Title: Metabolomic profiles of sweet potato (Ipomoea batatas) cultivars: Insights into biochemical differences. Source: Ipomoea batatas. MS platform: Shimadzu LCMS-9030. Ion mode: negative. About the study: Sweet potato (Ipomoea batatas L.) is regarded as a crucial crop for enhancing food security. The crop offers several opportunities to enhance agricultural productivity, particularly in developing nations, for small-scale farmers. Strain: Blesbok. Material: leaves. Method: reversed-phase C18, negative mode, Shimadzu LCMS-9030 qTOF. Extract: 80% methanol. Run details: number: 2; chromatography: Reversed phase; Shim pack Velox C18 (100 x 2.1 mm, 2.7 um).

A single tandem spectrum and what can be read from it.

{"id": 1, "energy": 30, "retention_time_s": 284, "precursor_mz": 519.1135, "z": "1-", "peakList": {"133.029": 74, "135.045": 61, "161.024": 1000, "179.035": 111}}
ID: The ion is C24H23O13-. Estimated probability 0.91.
Annotated peaks: 133.029: C8H5O2-; 135.045: C8H7O2-; 161.024: C9H5O3-; 179.035: C9H7O4-
